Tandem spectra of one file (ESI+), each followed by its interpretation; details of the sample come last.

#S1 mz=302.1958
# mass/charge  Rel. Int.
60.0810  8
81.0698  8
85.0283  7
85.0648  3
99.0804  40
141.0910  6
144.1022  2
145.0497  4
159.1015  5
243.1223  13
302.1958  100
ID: C15H28NO5+; most likely C15H27NO5 as [M+H]+. No structure assigned. (p = 0.93). It comes off at 9.4 min.
Ranked candidates for C15H27NO5 [M+H]+: 0.12 CC1CCCC(CC(=O)OC(CC(=O)[O-])C[N+](C)(C)C)O1 (in silico) | 0.03 CCC1CCC(CC(=O)OC(CC(=O)[O-])C[N+](C)(C)C)O1 (in silico) | 0.85 none of these
Peak assignments: 302.1958: C15H28NO5+ (precursor) | 243.1223: C12H19O5+ | 159.1015: C8H15O3+ | 145.0497: C6H9O4+ | 144.1022: C7H14NO2+ | 141.0910: C8H13O2+ | 99.0804: C6H11O+ | 85.0648: C5H9O+ | 85.0283: C4H5O2+ | 81.0698: C6H9+ | 60.0810: C3H10N+

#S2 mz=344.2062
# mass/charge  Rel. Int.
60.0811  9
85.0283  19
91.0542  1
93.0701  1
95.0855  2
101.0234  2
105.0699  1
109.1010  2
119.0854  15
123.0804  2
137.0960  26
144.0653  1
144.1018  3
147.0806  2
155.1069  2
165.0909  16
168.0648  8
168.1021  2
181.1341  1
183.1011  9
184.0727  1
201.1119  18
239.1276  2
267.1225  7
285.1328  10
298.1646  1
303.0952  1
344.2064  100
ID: Lipid: CAR 10:2;O2 (C17H29NO6, [M+H]+). It comes off at 9.7 min.
Peak assignments: 344.2064: C17H30NO6+ (precursor) | 285.1328: C14H21O6+ | 267.1225: C14H19O5+ | 239.1276: C13H19O4+ | 201.1119: C10H17O4+ | 183.1011: C10H15O3+ | 168.1021: C9H14NO2+ | 168.0648: C8H10NO3+ | 165.0909: C10H13O2+ | 155.1069: C9H15O2+ | 147.0806: C10H11O+ | 144.1018: C7H14NO2+ | 137.0960: C9H13O+ | 123.0804: C8H11O+ | 119.0854: C9H11+ | 109.1010: C8H13+ | 101.0234: C4H5O3+ | 95.0855: C7H11+ | 85.0283: C4H5O2+ | 60.0811: C3H10N+

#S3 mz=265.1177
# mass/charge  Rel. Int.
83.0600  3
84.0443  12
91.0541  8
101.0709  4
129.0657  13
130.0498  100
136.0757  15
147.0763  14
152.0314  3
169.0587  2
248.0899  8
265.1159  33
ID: [M+H]+ of Phenylacetylglutamine (C13H16N2O4); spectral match. N=C(O)CCC(N=C(O)Cc1ccccc1)C(=O)O. (Organic acids and derivatives / Carboxylic acids and derivatives). It comes off at 9.2 min.
Peak assignments: 265.1159: C13H17N2O4+ (precursor) | 147.0763: C5H11N2O3+ | 136.0757: C8H10NO+ from *N=C(O)Cc1ccccc1 | 130.0498: C5H8NO3+ from *C(CCC(=N)O)C(=O)O | 129.0657: C5H9N2O2+ | 101.0709: C4H9N2O+ | 91.0541: C7H7+ benzyl/tropylium | 84.0443: C4H6NO+ | 83.0600: C4H7N2+

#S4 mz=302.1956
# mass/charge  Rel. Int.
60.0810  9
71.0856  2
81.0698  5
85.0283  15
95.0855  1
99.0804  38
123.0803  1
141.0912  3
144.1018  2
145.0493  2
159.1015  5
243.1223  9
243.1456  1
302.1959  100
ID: C15H28NO5+; most likely C15H27NO5 as [M+H]+. No structure assigned. (p = 0.93). It comes off at 9.6 min.
Ranked candidates for C15H27NO5 [M+H]+: 0.12 CC1CCCC(CC(=O)OC(CC(=O)[O-])C[N+](C)(C)C)O1 (in silico) | 0.03 CCC1CCC(CC(=O)OC(CC(=O)[O-])C[N+](C)(C)C)O1 (in silico) | 0.85 none of these
Peak assignments: 302.1959: C15H28NO5+ (precursor) | 243.1223: C12H19O5+ | 159.1015: C8H15O3+ | 145.0493: C6H9O4+ | 144.1018: C7H14NO2+ | 141.0912: C8H13O2+ | 99.0804: C6H11O+ | 85.0283: C4H5O2+ | 81.0698: C6H9+ | 71.0856: C5H11+ | 60.0810: C3H10N+

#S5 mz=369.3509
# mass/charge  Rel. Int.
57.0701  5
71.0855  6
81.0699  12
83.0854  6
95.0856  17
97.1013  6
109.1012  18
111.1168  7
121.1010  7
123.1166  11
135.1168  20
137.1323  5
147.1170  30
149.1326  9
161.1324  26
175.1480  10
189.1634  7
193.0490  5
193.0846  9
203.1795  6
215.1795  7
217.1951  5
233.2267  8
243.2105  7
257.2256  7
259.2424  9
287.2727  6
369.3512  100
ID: Ion formula C27H45+; adduct and structure open. Class: Steroids and steroid derivatives. (p = 1.00). It comes off at 9.6 min.
Peak assignments: 369.3512: C27H45+ (precursor) | 287.2727: C21H35+ | 259.2424: C19H31+ | 257.2256: C19H29+ | 243.2105: C18H27+ | 233.2267: C17H29+ | 217.1951: C16H25+ | 215.1795: C16H23+ | 203.1795: C15H23+ | 189.1634: C14H21+ | 175.1480: C13H19+ | 161.1324: C12H17+ | 149.1326: C11H17+ | 147.1170: C11H15+ | 137.1323: C10H17+ | 135.1168: C10H15+ | 123.1166: C9H15+ | 121.1010: C9H13+ | 111.1168: C8H15+ | 109.1012: C8H13+ | 97.1013: C7H13+ | 95.0856: C7H11+ | 83.0854: C6H11+ | 81.0699: C6H9+ | 71.0855: C5H11+ | 57.0701: C4H9+

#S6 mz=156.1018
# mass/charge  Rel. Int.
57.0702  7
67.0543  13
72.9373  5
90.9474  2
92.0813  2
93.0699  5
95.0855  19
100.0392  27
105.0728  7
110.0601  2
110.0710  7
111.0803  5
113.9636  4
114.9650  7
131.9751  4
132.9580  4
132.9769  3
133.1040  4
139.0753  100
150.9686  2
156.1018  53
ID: Ion formula C8H14NO2+; adduct and structure open. Possibly formed in the source. (p = 0.99). It comes off at 9.4 min.
Peak assignments: 156.1018: C8H14NO2+ (precursor) | 139.0753: C8H11O2+ | 111.0803: C7H11O+ | 100.0392: C4H6NO2+ | 95.0855: C7H11+ | 93.0699: C7H9+ | 67.0543: C5H7+ | 57.0702: C4H9+

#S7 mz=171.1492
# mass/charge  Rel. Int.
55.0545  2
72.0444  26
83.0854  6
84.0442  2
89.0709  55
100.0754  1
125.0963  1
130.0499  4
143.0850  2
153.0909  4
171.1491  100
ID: C9H19N2O+; most likely C9H18N2O as [M+H]+. No structure assigned. (p = 0.91). It comes off at 9.3 min.
Ranked candidates for C9H18N2O [M+H]+: 0.11 3-Cyclohexyl-1,1-dimethylurea, CN(C)C(=O)NC1CCCCC1 | 0.89 none of these
Peak assignments: 171.1491: C9H19N2O+ (precursor) | 89.0709: C3H9N2O+ | 84.0442: C4H6NO+ | 83.0854: C6H11+ | 72.0444: C3H6NO+

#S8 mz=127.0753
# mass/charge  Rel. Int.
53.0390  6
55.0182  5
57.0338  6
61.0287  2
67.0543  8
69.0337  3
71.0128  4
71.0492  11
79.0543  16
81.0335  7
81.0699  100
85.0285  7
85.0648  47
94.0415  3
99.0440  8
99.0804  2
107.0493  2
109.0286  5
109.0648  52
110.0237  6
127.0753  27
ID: C7H11O2+; most likely C7H10O2 as [M+H]+. No structure assigned. (p = 0.94). It comes off at 9.3 min.
Peak assignments: 127.0753: C7H11O2+ (precursor) | 109.0648: C7H9O+ | 99.0440: C5H7O2+ | 85.0648: C5H9O+ | 85.0285: C4H5O2+ | 81.0699: C6H9+ | 81.0335: C5H5O+ | 79.0543: C6H7+ | 71.0492: C4H7O+ | 71.0128: C3H3O2+ | 67.0543: C5H7+ | 57.0338: C3H5O+ | 55.0182: C3H3O+ | 53.0390: C4H5+

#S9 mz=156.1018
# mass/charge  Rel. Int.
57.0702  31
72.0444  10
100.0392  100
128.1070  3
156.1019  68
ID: Ion formula C8H14NO2+; adduct and structure open. (p = 0.99). It comes off at 9.3 min.
Peak assignments: 156.1019: C8H14NO2+ (precursor) | 100.0392: C4H6NO2+ | 72.0444: C3H6NO+ | 57.0702: C4H9+

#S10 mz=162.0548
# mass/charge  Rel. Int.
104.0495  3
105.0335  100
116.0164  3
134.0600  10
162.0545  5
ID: Ion formula C9H8NO2+; adduct and structure open. (p = 1.00). It comes off at 9.3 min.
Peak assignments: 162.0545: C9H8NO2+ (precursor) | 134.0600: C8H8NO+ | 105.0335: C7H5O+

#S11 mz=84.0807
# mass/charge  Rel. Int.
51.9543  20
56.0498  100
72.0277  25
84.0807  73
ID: Ion formula C5H10N+; adduct and structure open. Possibly formed in the source. (p = 1.00). It comes off at 9.6 min.
Peak assignments: 84.0807: C5H10N+ (precursor) | 56.0498: C3H6N+

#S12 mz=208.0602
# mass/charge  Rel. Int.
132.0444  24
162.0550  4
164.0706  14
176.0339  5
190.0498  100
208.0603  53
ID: C10H10NO4+; most likely C10H9NO4 as [M+H]+. No structure assigned. Class: Indoles and derivatives. (p = 0.96). It comes off at 9.7 min.
Ranked candidates for C10H9NO4 [M+H]+: 0.26 5-hydroxy-6-methoxy-1H-indole-3-carboxylic acid, COc1cc2[nH]cc(C(=O)O)c2cc1O | 0.07 7-hydroxy-6-methoxy-1H-indole-2-carboxylic acid, COc1ccc2cc(C(=O)O)[nH]c2c1O | 0.05 6-hydroxy-5-methoxy-1H-indole-2-carboxylic acid, COc1cc2cc(C(=O)O)[nH]c2cc1O | 0.05 6-hydroxy-5-methoxy-1H-indole-3-carboxylic acid, COc1cc2c(C(=O)O)c[nH]c2cc1O | 0.57 none of these
Peak assignments: 208.0603: C10H10NO4+ (precursor) | 190.0498: C10H8NO3+ | 176.0339: C9H6NO3+ | 164.0706: C9H10NO2+ | 162.0550: C9H8NO2+ | 132.0444: C8H6NO+

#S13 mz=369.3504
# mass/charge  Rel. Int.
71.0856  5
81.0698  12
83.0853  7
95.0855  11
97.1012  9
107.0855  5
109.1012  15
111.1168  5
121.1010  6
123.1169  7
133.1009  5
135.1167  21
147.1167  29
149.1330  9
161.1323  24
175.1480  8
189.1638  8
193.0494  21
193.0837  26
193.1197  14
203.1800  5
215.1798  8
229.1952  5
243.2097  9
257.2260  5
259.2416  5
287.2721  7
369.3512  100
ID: Ion formula C27H45+; adduct and structure open. (p = 1.00). It comes off at 9.3 min.
Ranked candidates: 0.26 Cholesterol, CC(C)CCCC(C)C1CCC2C3CC=C4CC(O)CCC4(C)C3CCC12C as [M+H-H2O]+ | 0.11 5-beta-cholestan-3-beta,6-beta-diol, CC(C)CCCC(C)C1CCC2C3CC(O)C4CC(O)CCC4(C)C3CCC12C as [M+H-2H2O]+ | 0.07 CC(C)CCCC(C)C1CCC2C3CCC4CC(O)CC(O)C4(C)C3CCC12C as [M+H-2H2O]+ | 0.05 5alpha-Hydroxycholesterol, CC(C)CCCC(C)C1CCC2C3CCC4(O)CC(O)CCC4(C)C3CCC12C as [M+H-2H2O]+ | 0.03 5beta-cholestane-3alpha,7alpha-diol, CC(C)CCCC(C)C1CCC2C3C(O)CC4CC(O)CCC4(C)C3CCC12C as [M+H-2H2O]+ | 0.48 none of these
Peak assignments: 369.3512: C27H45+ (precursor) | 259.2416: C19H31+ | 257.2260: C19H29+ | 243.2097: C18H27+ | 229.1952: C17H25+ | 215.1798: C16H23+ | 203.1800: C15H23+ | 189.1638: C14H21+ | 175.1480: C13H19+ | 161.1323: C12H17+ | 149.1330: C11H17+ | 147.1167: C11H15+ | 135.1167: C10H15+ | 133.1009: C10H13+ | 123.1169: C9H15+ | 121.1010: C9H13+ | 111.1168: C8H15+ | 109.1012: C8H13+ | 107.0855: C8H11+ | 97.1012: C7H13+ | 95.0855: C7H11+ | 83.0853: C6H11+ | 81.0698: C6H9+ | 71.0856: C5H11+

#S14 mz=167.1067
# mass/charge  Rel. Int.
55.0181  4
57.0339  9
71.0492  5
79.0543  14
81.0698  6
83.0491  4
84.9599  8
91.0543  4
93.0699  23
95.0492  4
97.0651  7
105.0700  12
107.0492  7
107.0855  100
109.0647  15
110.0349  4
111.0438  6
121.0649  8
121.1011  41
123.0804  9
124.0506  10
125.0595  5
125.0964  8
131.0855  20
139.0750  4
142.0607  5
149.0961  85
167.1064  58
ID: Ion formula C10H15O2+; adduct and structure open. (p = 1.00). It comes off at 9.4 min.
Peak assignments: 167.1064: C10H15O2+ (precursor) | 149.0961: C10H13O+ | 139.0750: C8H11O2+ | 131.0855: C10H11+ | 125.0964: C8H13O+ | 125.0595: C7H9O2+ | 123.0804: C8H11O+ | 121.1011: C9H13+ | 121.0649: C8H9O+ | 111.0438: C6H7O2+ | 109.0647: C7H9O+ | 107.0855: C8H11+ | 107.0492: C7H7O+ | 105.0700: C8H9+ | 97.0651: C6H9O+ | 93.0699: C7H9+ | 91.0543: C7H7+ | 83.0491: C5H7O+ | 81.0698: C6H9+ | 79.0543: C6H7+ | 71.0492: C4H7O+ | 57.0339: C3H5O+ | 55.0181: C3H3O+

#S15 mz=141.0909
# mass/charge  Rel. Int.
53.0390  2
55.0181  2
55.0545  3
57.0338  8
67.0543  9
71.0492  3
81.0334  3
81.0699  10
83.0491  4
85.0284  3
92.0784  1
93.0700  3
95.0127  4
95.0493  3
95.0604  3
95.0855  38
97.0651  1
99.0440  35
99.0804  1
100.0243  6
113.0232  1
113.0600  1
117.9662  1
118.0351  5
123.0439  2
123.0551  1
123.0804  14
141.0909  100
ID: C8H13O2+; most likely C8H12O2 as [M+H]+. No structure assigned. (p = 0.82). It comes off at 9.4 min.
Peak assignments: 141.0909: C8H13O2+ (precursor) | 123.0804: C8H11O+ | 99.0440: C5H7O2+ | 95.0855: C7H11+ | 95.0493: C6H7O+ | 93.0700: C7H9+ | 85.0284: C4H5O2+ | 83.0491: C5H7O+ | 81.0699: C6H9+ | 81.0334: C5H5O+ | 71.0492: C4H7O+ | 67.0543: C5H7+ | 57.0338: C3H5O+ | 55.0545: C4H7+ | 55.0181: C3H3O+ | 53.0390: C4H5+

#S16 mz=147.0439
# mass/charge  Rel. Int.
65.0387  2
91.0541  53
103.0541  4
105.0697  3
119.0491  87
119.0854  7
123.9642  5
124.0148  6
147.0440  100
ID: Ion formula C9H7O2+; adduct and structure open. (p = 1.00). It comes off at 9.5 min.
Peak assignments: 147.0440: C9H7O2+ (precursor) | 119.0491: C8H7O+ | 103.0541: C8H7+ | 91.0541: C7H7+

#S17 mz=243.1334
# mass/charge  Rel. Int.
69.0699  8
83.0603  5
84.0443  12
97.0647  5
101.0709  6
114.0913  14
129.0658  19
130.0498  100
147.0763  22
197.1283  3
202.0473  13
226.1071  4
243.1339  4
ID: C11H19N2O4+; most likely C11H18N2O4 as [M+H]+. No structure assigned. Class: Carboxylic acids and derivatives. (p = 0.74). It comes off at 9.2 min.
Peak assignments: 243.1339: C11H19N2O4+ (precursor) | 226.1071: C11H16NO4+ | 147.0763: C5H11N2O3+ | 130.0498: C5H8NO3+ | 129.0658: C5H9N2O2+ | 114.0913: C6H12NO+ | 101.0709: C4H9N2O+ | 97.0647: C6H9O+ | 84.0443: C4H6NO+ | 83.0603: C4H7N2+ | 69.0699: C5H9+

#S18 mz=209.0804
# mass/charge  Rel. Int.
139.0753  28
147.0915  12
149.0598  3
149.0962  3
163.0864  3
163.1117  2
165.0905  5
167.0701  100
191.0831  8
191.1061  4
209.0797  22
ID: Ion formula C11H13O4+; adduct and structure open. (p = 1.00). It comes off at 9.4 min.
Peak assignments: 209.0797: C11H13O4+ (precursor) | 167.0701: C9H11O3+ | 165.0905: C10H13O2+ | 139.0753: C8H11O2+

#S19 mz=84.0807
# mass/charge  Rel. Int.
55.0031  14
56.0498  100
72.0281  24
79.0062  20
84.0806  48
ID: C5H10N+; most likely C5H9N as [M+H]+. No structure assigned. (p = 0.93). It comes off at 9.4 min.
Ranked candidates for C5H9N [M+H]+: 0.33 Pentanenitrile, CCCCC#N | 0.06 2-Methylbutyronitrile, CCC(C)C#N | 0.03 1-methyl-1-azaspiro[2.2]pentane, CN1CC12CC2 | 0.58 none of these
Peak assignments: 84.0806: C5H10N+ (precursor) | 56.0498: C3H6N+

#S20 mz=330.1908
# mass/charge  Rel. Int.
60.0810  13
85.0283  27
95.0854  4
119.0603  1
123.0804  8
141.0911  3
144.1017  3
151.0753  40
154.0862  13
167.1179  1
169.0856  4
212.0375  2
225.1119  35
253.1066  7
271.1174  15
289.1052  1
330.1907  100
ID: Level 3: CAR 9:2;O2 | C16H27NO6 | [M+H]+. It comes off at 9.2 min.
Peak assignments: 330.1907: C16H28NO6+ (precursor) | 271.1174: C13H19O6+ | 253.1066: C13H17O5+ | 225.1119: C12H17O4+ | 169.0856: C9H13O3+ | 154.0862: C8H12NO2+ | 151.0753: C9H11O2+ | 144.1017: C7H14NO2+ | 141.0911: C8H13O2+ | 123.0804: C8H11O+ | 95.0854: C7H11+ | 85.0283: C4H5O2+ | 60.0810: C3H10N+

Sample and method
Species: Homo sapiens
Material: urine
Method: LC-MS/MS positive, data-dependent MS2 setting IE0
Treatment: smokers
Dataset: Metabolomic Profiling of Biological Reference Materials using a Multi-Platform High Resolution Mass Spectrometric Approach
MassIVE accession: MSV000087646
